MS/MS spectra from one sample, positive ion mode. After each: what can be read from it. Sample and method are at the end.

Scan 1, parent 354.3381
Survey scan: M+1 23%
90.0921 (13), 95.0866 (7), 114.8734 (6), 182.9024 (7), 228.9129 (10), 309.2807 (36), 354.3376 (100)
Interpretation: Likely formula C22H43NO2 ([M+H]+, ion C22H44NO2+). Class: Fatty Acyls. (p = 0.95). RT 1377 s. Collision energy 25.
Possible structures for C22H43NO2 [M+H]+ (probability): 2-(dimethylamino)ethyl (Z)-octadec-9-enoate, CCCCCCCCC=CCCCCCCCC(=O)OCCN(C)C, p=11%; 1-(dimethylamino)ethyl (Z)-octadec-9-enoate, CCCCCCCCC=CCCCCCCCC(=O)OC(C)N(C)C, p=7%; other, p=82%
Peak formulas, by exact mass: 90.0921 = C4H12NO+; 95.0866 = C7H11+; 309.2807 = C20H37O2+ loss of C2H7N; 354.3376 = precursor

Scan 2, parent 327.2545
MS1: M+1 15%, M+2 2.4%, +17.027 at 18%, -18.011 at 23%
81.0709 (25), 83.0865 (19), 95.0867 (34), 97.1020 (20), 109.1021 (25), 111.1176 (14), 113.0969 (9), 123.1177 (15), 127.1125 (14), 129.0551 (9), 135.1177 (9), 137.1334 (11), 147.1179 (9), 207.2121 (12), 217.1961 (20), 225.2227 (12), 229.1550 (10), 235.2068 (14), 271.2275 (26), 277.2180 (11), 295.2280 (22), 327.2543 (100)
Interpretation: Ion formula C19H35O4+; adduct and structure open. (p = 0.97). RT 1378 s. Collision energy 25.
Peak formulas, by exact mass: 81.0709 = C6H9+; 83.0865 = C6H11+; 95.0867 = C7H11+; 97.1020 = C7H13+; 109.1021 = C8H13+; 111.1176 = C8H15+; 113.0969 = C7H13O+; 123.1177 = C9H15+; 127.1125 = C8H15O+; 129.0551 = C6H9O3+; 135.1177 = C10H15+; 137.1334 = C10H17+; 147.1179 = C11H15+; 207.2121 = C15H27+; 217.1961 = C16H25+; 225.2227 = C15H29O+; 235.2068 = C16H27O+ loss of C3H8O3; 277.2180 = C18H29O2+ loss of CH6O2; 327.2543 = precursor

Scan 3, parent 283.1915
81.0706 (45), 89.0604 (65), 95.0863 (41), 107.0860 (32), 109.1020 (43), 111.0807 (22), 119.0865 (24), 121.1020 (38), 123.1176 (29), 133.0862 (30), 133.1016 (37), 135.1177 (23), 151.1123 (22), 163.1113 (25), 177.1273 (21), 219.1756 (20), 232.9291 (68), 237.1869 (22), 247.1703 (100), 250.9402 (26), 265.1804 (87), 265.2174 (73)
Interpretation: Ion formula C16H27O4+; adduct and structure open. (p = 1.00). RT 1376 s. Collision energy 25.
Peak formulas, by exact mass: 81.0706 = C6H9+; 95.0863 = C7H11+; 107.0860 = C8H11+; 109.1020 = C8H13+; 111.0807 = C7H11O+; 119.0865 = C9H11+; 121.1020 = C9H13+; 123.1176 = C9H15+; 133.1016 = C10H13+; 135.1177 = C10H15+; 151.1123 = C10H15O+; 219.1756 = C15H23O+ loss of CH2O2 + H2O; 237.1869 = C15H25O2+ loss of CH2O2; 247.1703 = C16H23O2+ loss of 2 H2O

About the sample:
Source: Mus musculus
Mass spectrometer: Thermo Q Exactive Plus Orbitrap
This injection: time: 16 weeks; genotype: LBP overexpression knock-in (LBP KI/KI); material: liver; method: positive mode, reversed phase C18; treatment: high-fat diet; chromatography: Reversed phase; ACQUITY UPLC CSH C18 (100 x 2.1mm,1.7um)
Study: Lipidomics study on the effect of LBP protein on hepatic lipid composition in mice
